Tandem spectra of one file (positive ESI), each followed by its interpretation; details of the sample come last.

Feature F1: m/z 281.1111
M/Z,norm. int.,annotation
91.0551,15,C7H7+ (loss of C6H10N2O5)
103.0542,46,C8H7+ (loss of C5H10N2O5)
104.0596,7,
107.0523,5,
120.0809,100,C8H10N+ (loss of C5H7NO5)
121.0832,7,
130.0668,10,
147.0921,6,C9H11N2+ (loss of C4H6O5)
154.0666,8,
166.0824,7,
172.0724,7,
175.0834,8,
182.0583,10,
200.0711,5,C12H10NO2+ (loss of CH7NO3)
Interpretation: [M+H]+ of C13H16N2O5: Asp-Phe, NC(CC(=O)O)C(=O)NC(Cc1ccccc1)C(=O)O, or an isomer much like it. Likely class: Carboxylic acids and derivatives. (p = 0.95). Elutes at 138 s.
Structure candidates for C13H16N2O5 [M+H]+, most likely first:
- Asp-Phe, NC(CC(=O)O)C(=O)NC(Cc1ccccc1)C(=O)O, p=0.95
- none of these, p=0.05

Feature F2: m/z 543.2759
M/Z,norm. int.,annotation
84.0818,11,
133.0628,14,C7H7N3+•
136.0616,11,C5H6N5+
169.1337,100,C9H17N2O+
170.1353,16,
187.1088,20,
196.0631,19,C12H8N2O+•
197.1283,74,C10H17N2O2+
198.1287,17,
199.1049,10,
213.0859,29,C9H13N2O4+
215.0982,18,C4H15N4O6+
232.1279,18,C9H18N3O4+
233.1334,10,C18H17+
294.1425,11,
312.1551,42,C14H22N3O5+
329.1808,52,
444.2168,11,
Interpretation: Likely formula C23H38N6O9 ([M+H]+, ion C23H39N6O9+). Likely class: Polypeptides. (p = 0.93). Elutes at 145 s.
Structure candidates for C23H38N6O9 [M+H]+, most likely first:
- CC(C)C(N)C(=O)NC(CC(=O)O)C(=O)N1CCCC1C(=O)NC(C(=O)NC(CC(N)=O)C(=O)O)C(C)C (in silico), p=0.10
- none of these, p=0.90

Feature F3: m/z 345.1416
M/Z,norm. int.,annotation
84.0784,11,
86.0960,13,C5H12N+
91.0548,43,C7H7+
107.0485,10,C7H7O+
112.0925,9,
116.0722,8,
119.0488,40,C8H7O+
122.0719,7,
123.0417,10,
129.1042,14,
136.0749,100,C8H10NO+
144.0856,7,
156.0786,6,
167.0937,6,
175.1214,7,
195.0780,12,
225.1770,7,
226.1233,7,C15H16NO+ (loss of C3H5NO4)
Interpretation: Likely formula C18H20N2O5 ([M+H]+, ion C18H21N2O5+). Likely class: Carboxylic acids and derivatives. (p = 0.92). Elutes at 156 s.
Structure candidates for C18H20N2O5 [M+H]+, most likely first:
- Tyr-Tyr, NC(Cc1ccc(O)cc1)C(=O)NC(Cc1ccc(O)cc1)C(=O)O, p=0.24
- none of these, p=0.76

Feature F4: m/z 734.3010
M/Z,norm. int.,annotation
112.0391,8,C5H6NO2+
129.1026,100,C6H13N2O+
130.1056,12,
213.0843,21,
226.1168,46,
227.0650,13,C9H11N2O5+
244.1261,52,C5H18N5O6+
245.1283,7,
265.0829,18,
344.1236,9,
355.1633,15,
356.1642,11,
362.1364,61,
373.1719,26,
470.2180,10,
490.2299,8,
585.2488,10,
734.3012,99,C29H48N7O13S+ precursor
Interpretation: Likely formula C29H47N7O13S ([M+H]+, ion C29H48N7O13S+). (p = 0.92). Elutes at 165 s.

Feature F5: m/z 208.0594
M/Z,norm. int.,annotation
89.0385,27,C7H5+ (loss of C3H5NO4)
90.0426,7,
91.0535,6,C7H7+ (loss of C3H3NO4)
92.0521,25,
105.0385,5,
106.0635,7,
107.0482,15,C7H7O+ (loss of C3H3NO3)
110.0540,5,
116.0508,100,
117.0526,14,
133.0509,11,
134.0598,100,C8H8NO+ (loss of C2H2O3)
138.0585,5,
144.0446,91,C9H6NO+ (loss of CH2O2 + H2O)
148.0374,5,
162.0542,70,C9H8NO2+ (loss of CH2O2)
163.0579,11,
164.0601,6,
Interpretation: The ion is C10H10NO4+. This ion alone may not settle the call. (p = 0.96). Elutes at 171 s.

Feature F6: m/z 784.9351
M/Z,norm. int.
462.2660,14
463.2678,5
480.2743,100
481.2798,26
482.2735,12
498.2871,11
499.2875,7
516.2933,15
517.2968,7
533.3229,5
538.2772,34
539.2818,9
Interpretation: Not annotated. Elutes at 259 s.

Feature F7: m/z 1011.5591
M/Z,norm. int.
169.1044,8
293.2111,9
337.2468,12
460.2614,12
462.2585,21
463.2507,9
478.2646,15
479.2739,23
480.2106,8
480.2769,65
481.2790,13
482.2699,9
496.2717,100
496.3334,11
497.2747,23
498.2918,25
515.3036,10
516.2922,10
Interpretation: Unassigned. Elutes at 271 s.

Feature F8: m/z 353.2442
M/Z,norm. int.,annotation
119.0857,32,C9H11+
142.0755,31,
143.0848,100,C11H11+
145.1006,88,C11H13+
155.0853,37,C12H11+ (loss of C12H22O2)
157.1009,87,C12H13+ (loss of C12H20O2)
169.0996,60,
170.1082,44,C13H14+•
171.1152,46,
183.1162,96,C14H15+ (loss of C10H18O2)
185.1327,53,C14H17+ (loss of C10H16O2)
196.1256,30,
197.1309,33,
209.1322,43,C16H17+ (loss of C8H16O2)
210.1366,43,
223.1438,30,
225.1614,31,
235.1461,35,
Interpretation: The ion is C24H33O2+. Likely class: Steroids and steroid derivatives. Possibly formed in the source. (p = 1.00). Elutes at 307 s.

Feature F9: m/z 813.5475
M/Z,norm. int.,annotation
136.0767,6,
225.1569,5,
271.1637,6,
272.1705,5,
335.2384,36,C24H31O+
336.2299,6,
353.2469,100,C24H33O2+
354.2508,18,
355.2563,14,
371.2604,60,
372.2602,19,
373.2746,13,C24H37O3+
389.2666,79,C24H37O4+
390.2676,13,
407.2388,6,C30H31O+
407.2703,7,
408.2786,8,
409.2503,7,C30H33O+
Interpretation: The ion is C48H77O10+. Likely class: Steroids and steroid derivatives. (p = 1.00). Elutes at 307 s.

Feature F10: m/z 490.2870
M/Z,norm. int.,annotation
104.1066,85,C5H14NO+
105.1072,6,
146.9813,34,C2H5NaO4P+
176.9868,5,
184.0717,4,
285.2407,41,C17H33O3+
286.2408,4,
387.1935,5,
431.1711,6,
431.2148,100,C19H37NaO7P+ (loss of C3H9N)
432.2186,30,
433.2147,5,
490.2868,4,C22H46NNaO7P+ precursor
Interpretation: The ion is C22H46NNaO7P+. Likely class: Glycerophospholipids. (p = 1.00). Elutes at 361 s.

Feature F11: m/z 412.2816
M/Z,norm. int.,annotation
83.0501,7,
83.8666,8,
107.0843,8,
109.1038,8,
119.0862,100,C9H11+
133.0986,11,
135.0819,29,
135.1278,7,
147.1209,8,
181.1232,9,
195.1403,9,
199.1483,7,C15H19+
201.1650,10,
215.1724,11,
216.1872,11,C16H24+•
237.0484,7,
265.2039,8,
357.2747,11,
Interpretation: The ion is C26H38NO3+. (p = 0.94). Elutes at 365 s.

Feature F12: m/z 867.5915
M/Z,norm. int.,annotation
369.2782,8,C25H37O2+
370.2808,8,
387.2884,11,
388.2912,14,
389.2954,4,
445.2908,100,
446.2953,28,
447.2962,5,
Interpretation: The ion is C50H84NaO10+. Likely class: Steroids and steroid derivatives. (p = 1.00). Elutes at 366 s.

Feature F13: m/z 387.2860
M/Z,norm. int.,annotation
105.0720,51,
107.0865,42,
131.0856,59,C10H11+
133.1014,47,C10H13+
145.1019,74,C11H13+
147.1164,62,C11H15+
157.1010,56,C12H13+
159.1171,45,C12H15+
171.1169,57,C13H15+
185.1315,57,C14H17+
199.1480,91,C15H19+ (loss of C10H20O3)
209.1306,48,
213.1641,100,C16H21+ (loss of C9H18O3)
227.1414,50,
227.1778,68,
239.1786,62,C18H23+ (loss of C7H16O3)
254.2039,41,C19H26+•
369.2766,100,C25H37O2+ (loss of H2O)
Interpretation: The ion is C25H39O3+. Likely class: Steroids and steroid derivatives. (p = 1.00). Elutes at 367 s.

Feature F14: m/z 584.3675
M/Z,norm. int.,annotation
86.0985,10,
104.1079,100,
124.9973,8,
146.0611,8,
174.0550,9,C10H8NO2+
184.0727,81,C5H15NO4P+
185.0757,8,
192.0632,7,
584.3697,25,C31H55NO7P+ precursor
Interpretation: Level 3: LPC 23:5 | C31H54NO7P | [M+H]+. The chain is known only by its carbons and double bonds. Elutes at 380 s.

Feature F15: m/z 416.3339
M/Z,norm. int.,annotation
85.0295,100,
95.0483,7,C6H7O+
97.1010,11,C7H13+
103.0405,12,
109.0650,7,C7H9O+
133.0144,6,
133.0646,9,C9H9O+
135.1176,12,C10H15+
137.0595,9,C8H9O2+
144.1007,46,
145.0508,32,
149.1340,7,
175.1483,6,C13H19+
204.1852,7,
213.1028,6,
227.0280,6,
259.0288,5,
416.3333,17,C23H46NO5+ precursor
Interpretation: Level 3: CAR 16:0;O | C23H45NO5 | [M+H]+. The places of the oxygens and of any double bond are not determined. Elutes at 383 s.

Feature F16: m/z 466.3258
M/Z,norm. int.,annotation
86.0973,13,C5H12N+
104.1073,52,C5H14NO+
125.0005,37,C2H6O4P+
181.0247,33,
184.0722,100,C5H15NO4P+
185.0736,5,
240.0972,20,
466.3279,14,C23H49NO6P+ precursor
Interpretation: Likely formula C23H48NO6P ([M+H]+, ion C23H49NO6P+). Likely class: Glycerophospholipids. (p = 0.98). Elutes at 390 s.

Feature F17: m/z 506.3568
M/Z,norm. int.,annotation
86.0973,7,C5H12N+
104.1074,41,C5H14NO+
125.0004,17,C2H6O4P+
184.0721,100,C5H15NO4P+
185.0747,4,
Interpretation: Lipid LPC O-18:2 (C26H52NO6P, [M+H]+); chains and positions are not fixed. (p = 0.91). Elutes at 392 s.

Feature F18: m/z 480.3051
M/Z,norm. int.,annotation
104.1073,8,C5H14NO+
155.0100,4,C3H8O5P+
184.0723,12,C5H15NO4P+
308.2923,19,
309.2917,4,
339.2870,100,C21H39O3+ (loss of C2H8NO4P)
340.2901,22,
Interpretation: The ion is C23H47NO7P+. Likely class: Glycerophospholipids. (p = 1.00). Elutes at 401 s.

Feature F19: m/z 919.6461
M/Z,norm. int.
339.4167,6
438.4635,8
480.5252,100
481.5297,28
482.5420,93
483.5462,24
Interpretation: Not annotated. Elutes at 405 s.

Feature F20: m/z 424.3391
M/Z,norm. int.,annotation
85.0292,100,C4H5O2+
86.0337,5,
95.0855,9,C7H11+
109.1018,6,C8H13+
119.0875,6,
144.1015,27,C7H14NO2+
424.3389,26,C25H46NO4+ precursor
Interpretation: The ion is C25H46NO4+. Likely class: Fatty Acyls. (p = 1.00). Elutes at 414 s.

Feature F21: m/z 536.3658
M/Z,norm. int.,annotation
104.1076,18,C5H14NO+
124.9994,5,C2H6O4P+
184.0726,100,C5H15NO4P+
185.0763,8,
536.3649,10,C27H55NO7P+ precursor
Interpretation: [M+H]+ of LPC 19:1, C27H54NO7P (rule-based lipid annotation). Elutes at 422 s.

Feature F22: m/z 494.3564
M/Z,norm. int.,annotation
86.0975,4,
104.1069,35,C5H14NO+
125.0001,18,C2H6O4P+
181.0256,16,C5H10O5P+
184.0728,100,C5H15NO4P+
185.0718,4,
240.0994,10,C8H19NO5P+
494.3567,18,C25H53NO6P+ precursor
Interpretation: Likely formula C25H52NO6P ([M+H]+, ion C25H53NO6P+). Likely class: Glycerophospholipids. (p = 0.98). Elutes at 427 s.

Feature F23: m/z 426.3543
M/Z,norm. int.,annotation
85.0294,100,
86.0329,8,
95.0854,5,C7H11+
121.1011,5,C9H13+
144.1017,23,C7H14NO2+
367.2809,5,
426.3552,35,C25H48NO4+ precursor
Interpretation: CAR 18:1, C25H47NO4, [M+H]+; acylcarnitine by its class-specific fragments. Elutes at 439 s.

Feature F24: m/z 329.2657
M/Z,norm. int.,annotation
79.0538,35,C6H7+
81.0702,19,C6H9+
91.0545,21,C7H7+
93.0715,67,
95.0864,100,C7H11+
96.0886,22,
97.1012,24,C7H13+
105.0699,20,C8H9+
107.0855,74,C8H11+
109.1017,52,C8H13+
121.1005,99,C9H13+
123.1149,19,
135.1148,83,
149.1332,39,C11H17+ (loss of C8H20O4)
163.1453,26,
219.2077,39,
237.2198,21,C16H29O+ (loss of C3H8O3)
311.2552,22,
Interpretation: Likely formula C19H36O4 ([M+H]+, ion C19H37O4+). Likely class: Glycerolipids. (p = 0.98). Elutes at 454 s.

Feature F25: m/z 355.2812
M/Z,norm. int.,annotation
79.0560,22,
81.0707,30,C6H9+
91.0542,31,C7H7+
93.0706,36,C7H9+
95.0863,100,C7H11+
97.0651,18,C6H9O+
105.0702,44,C8H9+
107.0859,38,C8H11+
109.1025,66,
119.0866,36,
121.1015,31,C9H13+
123.1177,17,
133.1009,44,C10H13+
135.1173,25,C10H15+
147.1171,35,C11H15+
161.1332,28,C12H17+ (loss of C9H22O4)
245.2246,18,C18H29+ (loss of C3H10O4)
263.2356,25,C18H31O+ (loss of C3H8O3)
Interpretation: Likely formula C21H38O4 ([M+H]+, ion C21H39O4+). Likely class: Fatty Acyls. (p = 0.99). Elutes at 465 s.

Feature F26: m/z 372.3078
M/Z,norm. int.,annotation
81.0709,31,
91.0550,26,C7H7+
93.0702,29,C7H9+
95.0865,100,
105.0699,25,C8H9+
107.0859,39,C8H11+
109.1019,56,C8H13+
119.0863,23,C9H11+
121.1008,36,C9H13+
123.1168,20,C9H15+
133.1015,47,C10H13+
135.1165,19,C10H15+
147.1163,28,C11H15+
149.1318,20,C11H17+
161.1308,31,
175.1478,27,C13H19+ (loss of C8H23NO4)
245.2257,24,C18H29+ (loss of C3H13NO4)
263.2357,31,C18H31O+ (loss of C3H11NO3)
Interpretation: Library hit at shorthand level: MG 18:2 | C21H38O4 | [M+NH4]+. Belongs to monoacylglycerol. Elutes at 467 s.

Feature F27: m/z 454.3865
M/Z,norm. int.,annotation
85.0291,100,C4H5O2+
93.0712,6,
111.0833,5,
123.0793,5,
129.0775,8,
135.1168,10,C10H15+
144.1020,35,C7H14NO2+
145.1053,5,
185.0685,6,
209.0757,6,
267.1150,5,
284.2395,5,
293.2913,7,
299.1660,6,
325.1596,6,
325.2432,6,
395.3050,10,
454.3867,47,C27H52NO4+ precursor
Interpretation: The ion is C27H52NO4+. (p = 0.98). Elutes at 482 s.

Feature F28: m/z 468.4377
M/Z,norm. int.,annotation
102.0916,27,C5H12NO+
123.1139,6,
311.2927,100,C20H39O2+ (loss of C9H19NO)
312.2948,27,
328.3200,12,C20H42NO2+ (loss of C9H16O)
368.3500,97,C23H46NO2+ (loss of C6H12O)
369.3523,23,
468.4378,23,C29H58NO3+ precursor
Interpretation: Likely formula C29H57NO3 ([M+H]+, ion C29H58NO3+). Likely class: Fatty Acyls. (p = 0.98). Elutes at 501 s.
Structure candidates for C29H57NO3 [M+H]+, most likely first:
- CCCCCCCCCCCCCCCCCC(=O)OCCN1C(C)(C)CC(O)CC1(C)C, p=0.60
- none of these, p=0.40

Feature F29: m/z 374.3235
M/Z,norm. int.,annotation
79.0542,12,C6H7+
81.0707,19,C6H9+
93.0720,25,
95.0851,65,C7H11+
97.0647,10,C6H9O+
97.1014,19,C7H13+
107.0869,36,
109.1011,34,C8H13+
121.1016,57,C9H13+
135.1169,100,C10H15+
149.1320,33,C11H17+
163.1490,11,
191.1748,9,
205.1912,9,
247.2407,34,C18H31+ (loss of C3H13NO4)
265.2507,46,
266.2555,9,
339.2860,27,
Interpretation: [M+NH4]+ of MG 18:1, C21H40O4; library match, given at the level the spectrum supports. Double-bond position and branching are not determined. Compound class: monoacylglycerol. Elutes at 506 s.

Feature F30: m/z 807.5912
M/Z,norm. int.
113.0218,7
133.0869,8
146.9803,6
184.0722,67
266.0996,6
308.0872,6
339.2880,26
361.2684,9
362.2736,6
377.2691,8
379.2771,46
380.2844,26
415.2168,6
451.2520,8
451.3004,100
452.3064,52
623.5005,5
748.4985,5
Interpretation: Unknown. Elutes at 512 s.

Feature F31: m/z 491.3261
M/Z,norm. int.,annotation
116.0521,8,C5H10NS+
120.0805,47,C8H10N+
121.0841,8,
166.0841,9,
174.0908,13,C11H12NO+
206.0621,24,C11H12NOS+
207.0673,5,
240.2645,20,
241.2719,6,
255.2119,4,C19H27+
264.2653,8,
281.2292,7,C18H33S+
298.2529,100,C21H32N+ (loss of C7H15NO3S)
299.2580,15,
300.2469,8,
342.3101,9,
388.3180,12,
491.3257,9,C28H47N2O3S+ precursor
Interpretation: Likely formula C28H46N2O3S ([M+H]+, ion C28H47N2O3S+). Likely class: Carboxylic acids and derivatives. (p = 0.97). Elutes at 558 s.
Structure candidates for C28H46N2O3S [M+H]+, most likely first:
- CCCCCCCCCCCCCCCC1NC(C(=O)NC(Cc2ccccc2)C(=O)O)CS1 (in silico), p=0.19
- none of these, p=0.81

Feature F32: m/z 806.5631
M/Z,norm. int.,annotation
86.0961,7,C5H12N+
146.9806,93,
147.9852,5,
184.0721,100,
601.5179,16,
602.5127,4,
602.5521,5,
621.4796,6,
623.4947,38,
624.5032,20,
747.4894,33,C41H73NaO8P+ (loss of C3H9N)
748.4965,16,C41H74NaO8P+•
749.5193,5,
804.5392,5,
806.5618,59,C44H82NNaO8P+ precursor
Interpretation: The ion is C44H82NNaO8P+. Likely class: Glycerophospholipids. (p = 0.90). Elutes at 565 s.

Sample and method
Organism or sample type: Mus musculus
Mass spectrometer: maXis 4G
Treatment: vehicle
Material: stomach
Extract: methanol-water (7:3)
Data set: Bile acids gavage experiment
Tags: bile acids, mice
